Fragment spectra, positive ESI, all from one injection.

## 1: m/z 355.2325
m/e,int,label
57.034,7,C3H5O+
59.050,9,C3H7O+
69.070,10,C5H9+
71.050,13,C4H7O+
74.097,12,
81.070,18,C6H9+
87.044,24,C4H7O2+
89.060,100,C4H9O2+
91.058,14,
99.081,50,C6H11O+
107.070,9,C4H11O3+
117.055,10,C5H9O3+
133.086,48,C6H13O3+
147.080,8,C10H11O+
149.096,7,C10H13O+
151.074,7,
151.096,10,C6H15O4+
157.101,7,C12H13+ loss of C4H22O8
199.112,7,
203.105,7,
213.128,8,
285.009,9,
Assignment: Ion C16H35O8+, likely [M+H]+ of C16H34O8; structure open. Likely class: Organooxygen compounds. tR 3.7 min.
Chance of each structure for C16H34O8 [M+H]+: CCC(CO)(COCCOCCO)COCCOCCOCCO (in silico) 0.11 | OCCOCCOCCOCCCCOCCOCCOCCO 0.05 | none of these 0.84

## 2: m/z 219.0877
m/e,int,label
59.050,2,
93.070,2,C7H9+ loss of C3H2N4O2
101.035,34,C3H5N2O2+ loss of C7H6N2
105.070,2,
107.086,3,C8H11+ loss of C2N4O2
119.061,9,C7H7N2+ loss of C3H4N2O2
131.085,2,
133.076,7,C8H9N2+ loss of C2H2N2O2
134.060,5,C8H8NO+ loss of C2H3N3O
135.080,2,
145.040,56,C8H5N2O+ loss of C2H6N2O
145.101,4,
149.096,2,
159.080,3,
159.116,4,
161.096,2,
162.066,4,C8H8N3O+ loss of C2H3NO
173.096,4,
173.133,2,
201.091,2,
203.143,2,
219.087,100,precursor
Assignment: Ion C10H11N4O2+, likely [M+H]+ of C10H10N4O2; structure open. tR 3.7 min.
Chance of each structure for C10H10N4O2 [M+H]+: COc1nc(Nc2ccccc2)[nH]c(=O)n1 (in silico) 0.10 | 4-methoxy-6-phenoxy-1,3,5-triazin-2-amine, COc1nc(N)nc(Oc2ccccc2)n1 0.04 | none of these 0.86

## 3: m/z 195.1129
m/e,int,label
79.055,4,C6H7+ loss of C4H8N2O2
89.060,6,
93.070,6,C7H9+ loss of C3H6N2O2
107.086,6,C8H11+ loss of C2H4N2O2
121.101,4,C9H13+ loss of CH2N2O2
125.060,3,C7H9O2+ loss of C3H6N2
135.044,3,C8H7O2+ loss of C2H8N2
135.080,8,C9H11O+ loss of CH4N2O
135.117,5,
136.100,4,C8H12N2+•
138.066,7,
149.060,4,C9H9O2+ loss of CH6N2
149.096,7,
149.107,15,C9H13N2+ loss of CH2O2
150.115,5,C9H14N2+•
153.090,3,
163.073,4,
165.088,4,
177.055,4,
177.088,4,
177.104,10,
195.114,100,precursor
Assignment: The ion is C10H15N2O2+. tR 3.8 min.

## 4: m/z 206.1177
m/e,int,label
55.018,9,C3H3O+ loss of C9H13NO
56.050,13,C3H6N+ loss of C9H10O2
81.008,4,
88.021,5,
91.055,40,C7H7+ loss of C5H9NO2
110.060,5,C6H8NO+ loss of C6H8O
116.053,16,
122.059,7,
129.070,7,C10H9+ loss of C2H7NO2
146.096,9,
160.111,8,
188.107,39,C12H14NO+ loss of H2O
206.117,100,precursor
Assignment: The ion is C12H16NO2+. tR 3.8 min.

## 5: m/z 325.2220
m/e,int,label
59.050,20,C3H7O+
74.097,7,
75.100,2,
85.065,2,
87.044,5,C4H7O2+
89.060,100,C4H9O2+
103.075,3,
133.086,63,C6H13O3+ loss of C9H20O4
150.077,3,
219.133,3,
Assignment: Ion C15H33O7+, likely [M+H]+ of C15H32O7; structure open. Likely class: Organooxygen compounds. tR 3.8 min.
Chance of each structure for C15H32O7 [M+H]+: OCCCOCCCOCCCOCCOCCOCCO (in silico) 0.13 | CC(O)COC(C)COC(C)COCCOCCOCCO (in silico) 0.07 | none of these 0.80

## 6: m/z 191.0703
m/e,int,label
103.055,5,C8H7+ loss of C3H4O3
105.070,8,C8H9+ loss of C3H2O3
107.086,7,C8H11+ loss of C3O3
116.966,7,
119.086,6,C9H11+ loss of C2O3
121.065,6,C8H9O+ loss of C3H2O2
121.101,5,
131.085,8,
132.057,7,
135.080,6,C9H11O+ loss of C2O2
139.982,14,
145.065,6,C10H9O+ loss of CH2O2
145.101,12,
148.052,23,C9H8O2+•
149.096,6,
160.051,6,
163.075,70,C10H11O2+ loss of CO
163.111,5,
167.977,14,
173.095,6,
176.047,6,
191.070,100,precursor
Assignment: The ion is C11H11O3+. Likely class: Cinnamic acids and derivatives. tR 3.8 min.

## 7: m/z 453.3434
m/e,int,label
69.071,7,C5H9+
96.081,35,C6H10N+
97.065,2,
113.108,20,C6H13N2+
114.092,99,C6H12NO+
115.076,2,
208.181,6,C12H22N3+
209.165,86,C12H21N2O+
210.149,3,
226.191,28,C12H24N3O+
227.175,15,C12H23N2O2+
228.159,23,C12H22NO3+
321.265,4,C18H33N4O+ loss of C6H12O3
322.249,64,C18H32N3O2+ loss of C6H13NO2
339.275,8,
340.259,12,C18H34N3O3+ loss of C6H11NO
435.333,100,C24H43N4O3+ loss of H2O
453.343,100,precursor
Assignment: The ion is C24H45N4O4+. Likely class: Lactams. tR 3.8 min.

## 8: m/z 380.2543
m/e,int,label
56.050,60,C3H6N+
57.071,5,C4H9+ (piece *C(C)(C)C)
59.050,3,
72.045,4,C3H6NO+
74.061,100,C3H8NO+
74.097,70,C4H12N+
100.076,20,C5H10NO+ (piece *C(=O)N(CC)CC)
130.123,4,C7H16NO+ (piece *CC(O)CNC(C)(C)C)
176.069,3,
204.066,21,C11H10NO3+ loss of C9H24N2O
216.066,18,
223.863,3,
233.092,35,
251.074,3,
251.103,62,C12H15N2O4+ loss of C8H19N
251.139,49,C13H19N2O3+ (piece *Oc1ccc(NC(=O)N(CC)CC)cc1C(C)=O)
277.154,5,C15H21N2O3+ loss of C5H13NO
289.154,9,
306.181,41,C16H24N3O3+ loss of C4H10O
307.165,48,C16H23N2O4+ loss of C4H11N
324.192,36,C16H26N3O4+ (piece *NCC(O)COc1ccc(NC(=O)N(CC)CC)cc1C(C)=O)
380.255,46,precursor
Assignment: Neutral formula C20H33N3O4 ([M+H]+); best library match Celiprolol, SMILES CCN(CC)C(=O)Nc1ccc(OCC(O)CNC(C)(C)C)c(C(C)=O)c1. (Organic oxygen compounds / Organooxygen compounds). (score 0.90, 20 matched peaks). tR 3.8 min.

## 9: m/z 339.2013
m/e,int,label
57.034,2,
59.050,23,C3H7O+
71.050,2,
74.097,6,
75.100,2,
83.050,2,
87.045,6,C4H7O2+
89.060,8,C4H9O2+
101.060,2,
103.039,100,C4H7O3+
107.071,2,
117.054,3,
119.071,5,C5H11O3+
127.076,16,C7H11O2+
147.065,10,C6H11O4+ loss of C9H20O4
187.112,2,
Assignment: Ion C15H31O8+, likely [M+H]+ of C15H30O8; structure open. tR 3.9 min.

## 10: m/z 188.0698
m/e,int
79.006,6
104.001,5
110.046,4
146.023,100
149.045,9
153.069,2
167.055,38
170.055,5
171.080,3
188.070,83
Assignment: Deethylatrazine, CC(C)Nc1nc(N)nc(Cl)n1; C6H10ClN5, [M+H]+. No standard was run. Likely class: Triazines. tR 3.9 min.
Chance of each structure for C6H10ClN5 [M+H]+: Deethylatrazine, CC(C)Nc1nc(N)nc(Cl)n1 0.90 | none of these 0.10

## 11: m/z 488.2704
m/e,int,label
59.050,6,C3H7O+
73.065,2,
74.097,10,
87.045,25,C4H7O2+
89.060,25,C4H9O2+
103.039,100,C4H7O3+
103.075,5,C5H11O2+
113.060,7,C6H9O2+
121.086,3,
131.070,5,C6H11O3+
133.086,18,C6H13O3+
147.065,7,C6H11O4+
163.097,2,
177.112,4,C8H17O4+
191.092,2,
207.124,2,
Assignment: Ion C20H42NO12+, likely [M+NH4]+ of C20H38O12; structure open. Likely class: Carboxylic acids and derivatives. tR 3.9 min.
Chance of each structure for C20H38O12 [M+NH4]+: COC(=O)CCOCCOCCOCCOCCOCCOCCOCCOCC(=O)O 0.25 | CC(=O)OCCOCCOCCOCCOCCOCCOCCOCCOCC(=O)O 0.17 | O=CCOCCOCCOCCOCCOCCOCCOCCOCCOCC(=O)O (in silico) 0.03 | none of these 0.55

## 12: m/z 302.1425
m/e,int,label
74.097,2,
107.049,21,C7H7O+ loss of C7H17NO3S
121.065,18,C8H9O+ loss of C6H15NO3S
135.081,7,C9H11O+ loss of C5H13NO3S
222.185,100,C14H24NO+ (piece *Oc1cccc(C(CC)C(C)CN(C)C)c1)
302.142,21,precursor
Assignment: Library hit: Tapentadol O-sulfate; C14H23NO4S; [M+H]+; CCC(c1cccc(OS(=O)(=O)O)c1)C(C)CN(C)C. Regioisomers cannot be ruled out by MS2. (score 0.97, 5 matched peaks). tR 3.9 min.

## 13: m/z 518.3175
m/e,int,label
73.029,4,
73.065,4,
74.097,4,
87.045,40,C4H7O2+
89.060,100,C4H9O2+
103.039,6,C4H7O3+
113.060,25,C6H9O2+
133.086,37,C6H13O3+
175.096,3,
177.112,6,C8H17O4+
262.314,3,
Assignment: Ion C22H48NO12+, likely [M+NH4]+ of C22H44O12; structure open. tR 4.0 min.
Chance of each structure: COC(=O)CCOCCOCCOCCOCCOCCOCCOCCOCCOCCO as [M+NH4]+ 0.10 | OCCOCCOCCOCCOCCOC=COCCOCCOCCOCCOCCO as [M+NH4]+ (in silico) 0.07 | NOCCOCCOCCOCCOCCOCCOCCOCCOCCOCCOCCO as [M+H]+ 0.03 | none of these 0.80

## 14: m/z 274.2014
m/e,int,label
57.071,30,C4H9+
71.086,32,C5H11+
74.061,5,C3H8NO+
84.045,16,C4H6NO+ loss of C10H22O3
102.055,64,C4H8NO2+ loss of C10H20O2
116.071,94,C5H10NO2+ loss of C9H18O2
162.076,17,C6H12NO4+ loss of C8H16
214.180,100,C12H24NO2+ loss of C2H4O2
274.201,69,precursor
Assignment: Ion C14H28NO4+, likely [M+H]+ of C14H27NO4; structure open. Likely class: Carboxylic acids and derivatives. tR 4.0 min.
Chance of each structure for C14H27NO4 [M+H]+: 3-[2-carboxyethyl(octyl)amino]propanoic acid, CCCCCCCCN(CCC(=O)O)CCC(=O)O 0.36 | 3-[2-carboxyethyl(2-ethylhexyl)amino]propanoic acid, CCCCC(CC)CN(CCC(=O)O)CCC(=O)O 0.18 | none of these 0.46

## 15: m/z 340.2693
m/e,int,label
57.070,6,C4H9+
59.050,100,C3H7O+
74.097,27,
83.086,5,C6H11+
101.060,5,C5H9O2+
103.039,6,C4H7O3+
103.076,81,C5H11O2+
126.092,5,
135.080,5,C9H11O+
161.117,11,C8H17O3+ loss of C8H21NO3
163.839,5,
196.133,9,
246.743,5,
259.132,5,
287.126,6,
303.323,8,
305.140,6,
323.149,5,
327.802,5,
Assignment: The ion is C16H38NO6+. Likely class: Organooxygen compounds. tR 4.1 min.

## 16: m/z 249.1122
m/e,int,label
55.019,94,C3H3O+ loss of C11H14O3
83.050,24,C5H7O+ loss of C9H10O3
89.060,80,
102.994,33,
119.085,25,C9H11+ loss of C5H6O4
129.070,30,C10H9+ loss of C4H8O4
131.026,40,
131.085,41,C10H11+ loss of C4H6O4
133.101,24,C10H13+ loss of C4H4O4
159.021,67,
159.079,44,
161.096,50,C11H13O+ loss of C3H4O3
175.111,28,
177.031,35,
187.075,34,
189.090,50,C12H13O2+ loss of C2H4O2
189.127,23,
203.106,37,C13H15O2+ loss of CH2O2
213.031,76,
231.043,52,
231.102,32,C14H15O3+ loss of H2O
249.112,100,precursor
Assignment: The ion is C14H17O4+. tR 4.1 min.

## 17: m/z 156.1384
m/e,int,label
55.055,10,C4H7+ loss of C5H11NO
57.071,2,
58.066,20,C3H8N+ loss of C6H10O
69.071,100,C5H9+ loss of C4H9NO
72.045,3,
72.081,2,
86.061,24,C4H8NO+ loss of C5H10
100.112,3,
110.072,2,
111.117,12,C8H15+ loss of CH3NO
128.143,25,C8H18N+ loss of CO
156.138,11,precursor
Assignment: Ion C9H18NO+, likely [M+H]+ of C9H17NO; structure open. tR 4.1 min.

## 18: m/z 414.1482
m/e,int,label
172.097,6,C8H14NO3+
221.107,100,C15H13N2+ loss of C6H11NO4S
247.123,11,C17H15N2+ loss of C4H9NO4S
269.074,8,C15H13N2OS+ loss of C6H11NO3
366.181,19,C21H24N3O3+ loss of OS
414.148,11,precursor
Assignment: Ion C21H24N3O4S+, likely [M+H]+ of C21H23N3O4S; structure open. Likely class: Benzothiazepines. tR 4.1 min.
Chance of each structure for C21H23N3O4S [M+H]+: O=C(O)COCCN1CCN(C2=Nc3ccccc3S(=O)c3ccccc32)CC1 (in silico) 0.20 | none of these 0.80

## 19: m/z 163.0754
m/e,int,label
55.019,5,C3H3O+ loss of C7H8O
55.030,14,
57.071,5,
79.055,12,C6H7+ loss of C4H4O2
80.946,14,
91.055,6,C7H7+ loss of C3H4O2
103.055,33,C8H7+ loss of C2H4O2
105.070,42,C8H9+ loss of C2H2O2
107.050,4,C7H7O+ loss of C3H4O
107.086,4,C8H11+ loss of C2O2
116.966,18,
117.070,7,C9H9+ loss of CH2O2
120.057,8,C8H8O+•
121.065,14,C8H9O+ loss of C2H2O
122.036,4,
131.049,9,C9H7O+ loss of CH4O
132.057,5,
135.081,70,C9H11O+ loss of CO
139.982,40,
145.065,9,C10H9O+ loss of H2O
148.052,11,C9H8O2+•
163.075,100,precursor
Assignment: The ion is C10H11O2+. Possibly formed in the source. tR 4.1 min.

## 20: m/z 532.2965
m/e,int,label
59.050,6,C3H7O+
87.045,24,C4H7O2+
89.060,24,C4H9O2+
103.039,100,C4H7O3+
103.075,5,C5H11O2+
113.060,6,C6H9O2+
117.091,2,
121.086,4,
131.070,4,C6H11O3+
133.086,16,C6H13O3+
147.064,8,
177.111,3,
198.961,2,
219.863,4,
219.888,5,
303.330,4,
Assignment: Ion C22H46NO13+, likely [M+NH4]+ of C22H42O13; structure open. Likely class: Carboxylic acids and derivatives. tR 4.1 min.
Chance of each structure for C22H42O13 [M+NH4]+: COC(=O)CCOCCOCCOCCOCCOCCOCCOCCOCCOCC(=O)O 0.21 | O=CCOCCOCCOCCOCCOCCOCCOCCOCCOCCOCC(=O)O 0.18 | COC(=O)COCCOCCOCCOCCOCCOCCOCCOCCOCC(=O)OC 0.06 | CC(=O)OCCOCCOCCOCCOCCOCCOCCOCCOCCOCC(=O)O 0.06 | none of these 0.49

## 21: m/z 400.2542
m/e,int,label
55.055,4,
59.050,28,C3H7O+
74.097,17,
77.060,2,
83.049,4,
87.045,16,C4H7O2+
89.060,16,C4H9O2+
99.044,3,
101.060,4,C5H9O2+
103.039,100,C4H7O3+
103.075,5,C5H11O2+
117.055,5,C5H9O3+
117.091,4,
127.076,62,C7H11O2+
131.070,4,C6H11O3+
133.085,7,C6H13O3+
145.086,4,
147.065,3,
163.096,6,C7H15O4+
189.111,3,
191.091,3,
221.744,4,
Assignment: Ion C17H38NO9+, likely [M+NH4]+ of C17H34O9; structure open. Likely class: Carboxylic acids and derivatives. tR 4.1 min.

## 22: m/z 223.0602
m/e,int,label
107.049,9,C7H7O+ loss of C4H4O4
109.065,2,C7H9O+ loss of C4H2O4
121.065,2,C8H9O+ loss of C3H2O4
121.101,3,
131.086,2,
135.044,3,C8H7O2+ loss of C3H4O3
135.080,3,C9H11O+ loss of C2O4
149.096,2,
159.117,2,
162.031,8,C9H6O3+•
163.039,11,C9H7O3+ loss of C2H4O2
163.075,2,
163.112,3,
177.090,2,
179.034,2,C9H7O4+ loss of C2H4O
190.026,20,C10H6O4+•
195.065,2,C10H11O4+ loss of CO
205.063,2,
205.122,3,
207.029,5,C10H7O5+ loss of CH4
208.037,18,C10H8O5+•
223.060,100,precursor
Assignment: Ion C11H11O5+, likely [M+H]+ of C11H10O5; structure open. tR 4.1 min.
Chance of each structure for C11H10O5 [M+H]+: Fraxidin, COc1cc2ccc(=O)oc2c(O)c1OC 0.06 | Isofraxidin, COc1cc2ccc(=O)oc2c(OC)c1O 0.05 | 6-hydroxy-7,8-dimethoxycoumarin, COc1c(O)cc2ccc(=O)oc2c1OC 0.03 | none of these 0.86

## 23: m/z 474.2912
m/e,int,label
74.097,30,
87.045,37,C4H7O2+
89.060,100,C4H9O2+
103.039,29,C4H7O3+
113.060,28,C6H9O2+
131.070,6,C6H11O3+
133.086,31,C6H13O3+
149.025,4,
177.112,5,C8H17O4+
220.901,9,
474.285,7,
Assignment: The ion is C20H44NO11+. tR 4.1 min.

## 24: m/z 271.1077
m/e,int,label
180.081,100,C13H10N+ loss of C2H5NO3
181.088,3,
182.096,21,C13H12N+ loss of C2H3NO3
208.076,5,C14H10NO+ loss of CH5NO2
210.091,56,C14H12NO+ loss of CH3NO2
254.081,33,C15H12NO3+ loss of NH3
Assignment: C15H14N2O3, seen as [M+H]+. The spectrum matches 10,11-Dihydro-10,11-dihydroxycarbamazepine, NC(=O)N1c2ccccc2C(O)C(O)c2ccccc21 (MSI level 2). Belongs to Benzazepines. tR 4.1 min.

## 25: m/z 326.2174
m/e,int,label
57.034,4,
59.050,100,C3H7O+
74.060,6,
74.097,17,
98.097,8,
101.060,6,C5H9O2+
116.107,19,
117.055,91,C5H9O3+
117.091,5,C6H13O2+
130.887,4,
189.129,6,
291.122,5,
303.324,8,
Assignment: Ion C14H32NO7+, likely [M+NH4]+ of C14H28O7; structure open. tR 4.2 min.

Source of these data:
Source given for the study: environmental samples
Mass spectrometer: Q Exactive HF
Preparation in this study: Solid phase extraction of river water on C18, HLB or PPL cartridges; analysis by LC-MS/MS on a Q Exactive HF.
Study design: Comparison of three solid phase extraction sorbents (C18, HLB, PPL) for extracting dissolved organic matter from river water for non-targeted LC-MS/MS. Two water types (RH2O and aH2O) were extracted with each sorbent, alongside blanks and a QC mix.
Material: river water dissolved organic matter
Extract: HLB solid phase extraction
Dataset: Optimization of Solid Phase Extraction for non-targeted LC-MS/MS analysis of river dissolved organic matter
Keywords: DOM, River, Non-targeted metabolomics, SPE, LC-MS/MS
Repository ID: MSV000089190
